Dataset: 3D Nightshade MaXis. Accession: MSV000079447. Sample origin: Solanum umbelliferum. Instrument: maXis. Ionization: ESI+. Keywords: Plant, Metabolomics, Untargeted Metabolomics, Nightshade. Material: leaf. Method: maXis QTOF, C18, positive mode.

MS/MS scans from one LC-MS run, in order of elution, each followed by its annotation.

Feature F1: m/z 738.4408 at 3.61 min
main peaks	253.1941 [C19H25+]	738.4406 [C39H64NO12+ precursor]
other peaks	114.0907 [C6H12NO+]	125.0981	127.0392 [C6H7O3+]	145.0493 [C6H9O4+]	157.1000 [C12H13+]	213.1651 [C16H21+]	251.1837 [C12H27O5+]	254.1996	271.2069 [C19H27O+]	720.4310 [C39H62NO11+ (loss of H2O)]	721.4307
Annotation: Ion C39H64NO12+, likely [M+H]+ of C39H63NO12; structure open.
Ranked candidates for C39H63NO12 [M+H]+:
CC1CCC2(NC1)OC1CC3C4CC=C5CC(OC6OC(CO)C(O)C(OC7OC(CO)C(O)C(O)C7O)C6O)CCC5(C)C4CCC3(C)C1C2C, p=0.11
CC1CCC2(NC1)OC1CC3C4CC=C5CC(OC6OC(CO)C(OC7OC(CO)C(O)C(O)C7O)C(O)C6O)CCC5(C)C4CCC3(C)C1C2C (in silico), p=0.05
CC1CCC(C(C)C2C(O)CC3C4CC=C5CC(OC6OC(CO)C(OC7OC(CO)C(O)C(O)C7O)C(O)C6O)CCC5(C)C4CCC32C)=NC1, p=0.05
CC1CCC2(NC1)OC1CC3C4CC=C5CC(OC6OC(COC7OC(CO)C(O)C(O)C7O)C(O)C(O)C6O)CCC5(C)C4CCC3(C)C1C2C (in silico), p=0.03
something else, p=0.76

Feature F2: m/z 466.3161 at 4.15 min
main peaks	227.1435 [C16H19O+]	319.2394 [C24H31+]	337.2524 [C24H33O+]	338.2550	412.2843 [C26H38NO3+ (loss of 3 H2O)]	413.2870	430.2948 [C26H40NO4+ (loss of 2 H2O)]
other peaks	107.0824	147.1194	158.0805 [C7H12NO3+]	159.1153	173.1328 [C13H17+]	177.1284	184.0976	187.1478 [C14H19+]	199.1483 [C15H19+]	201.1661	209.1318 [C16H17+]	210.1064	210.1377	211.1471 [C16H19+]	213.1624 [C16H21+]	215.1765	223.1455	224.1262	227.1802 [C17H23+]	229.1581 [C16H21O+]	230.1586	239.1772	241.1608	241.1945 [C18H25+]	295.2440	304.1948	309.2572	320.2440	330.2088
Annotation: C26H43NO6, [M+H]+: glycocholic acid or an isomer (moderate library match). CC(CCC(=O)NCC(=O)O)C1CCC2C3C(O)CC4CC(O)CCC4(C)C3CC(O)C12C The isomer glycohyocholic acid (CC(CCC(=O)NCC(=O)O)C1CCC2C3C(O)C(O)C4CC(O)CCC4(C)C3CCC12C) fits about as well.

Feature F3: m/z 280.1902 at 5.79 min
main peaks	224.1285 [C12H18NO3+ (loss of C4H8)]	280.1909 [C16H26NO3+ precursor]
other peaks	152.1077	195.0884	225.1311	226.1330
Annotation: Ion C16H26NO3+, likely [M+H]+ of C16H25NO3; structure open.

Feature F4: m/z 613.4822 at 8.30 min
main peaks	109.1016 [C8H13+]	147.1176	259.2084	261.2201 [C18H29O+]	335.2572 [C21H35O3+]	337.2717 [C21H37O3+]	613.4823 [C39H65O5+ precursor]
other peaks	91.0549 [C7H7+]	107.0858 [C8H11+]	119.0844 [C9H11+]	121.1009 [C9H13+]	133.1004 [C10H13+]	135.1161 [C10H15+]	145.1002 [C11H13+]	149.1311 [C11H17+]	159.1160 [C12H15+]	161.1325 [C12H17+]	163.1467 [C12H19+]	171.1160 [C13H15+]	173.1335 [C13H17+]	175.1477 [C13H19+]	185.1313 [C14H17+]	187.1465 [C14H19+]	189.1625 [C14H21+]	199.1466 [C15H19+]	201.1645 [C15H21+]	241.1946 [C18H25+]	260.2084	313.2502 [C22H33O+]	325.2518 [C23H33O+]	327.2625	333.2373	338.2748	539.4474 [C36H59O3+ (loss of C3H6O2)]	595.4714 [C39H63O4+ (loss of H2O)]	596.4742
Annotation: Ion C39H65O5+, likely [M+H]+ of C39H64O5; structure open.

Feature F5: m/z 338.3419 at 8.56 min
main peaks	135.1162 [C10H15+]	149.1318 [C11H17+]	163.1473 [C12H19+]	303.3038 [C22H39+ (loss of H2O + NH3)]	321.3149 [C22H41O+ (loss of NH3)]	338.3412 [C22H44NO+ precursor]
other peaks	95.0861 [C7H11+]	97.0638 [C6H9O+]	97.0999 [C7H13+]	100.0762 [C5H10NO+]	107.0850 [C8H11+]	109.1004 [C8H13+]	111.0805 [C7H11O+]	111.1157 [C8H15+]	114.0915 [C6H12NO+]	121.1019 [C9H13+]	125.0949 [C8H13O+]	128.1077 [C7H14NO+]	139.1122 [C9H15O+]	142.1212	153.1281 [C10H17O+]	156.1389 [C9H18NO+]	167.1424 [C11H19O+]	170.1533 [C10H20NO+]	177.1640 [C13H21+]	184.1693 [C11H22NO+]	191.1791	195.1718	198.1857 [C12H24NO+]	205.1935	219.2122	223.2059 [C15H27O+]	233.2243	240.2328 [C15H30NO+ (loss of C7H14)]	265.2504 [C18H33O+ (loss of C4H11N)]	304.3073
Annotation: [M+H]+ of FA 22:1 amide, C22H43NO.
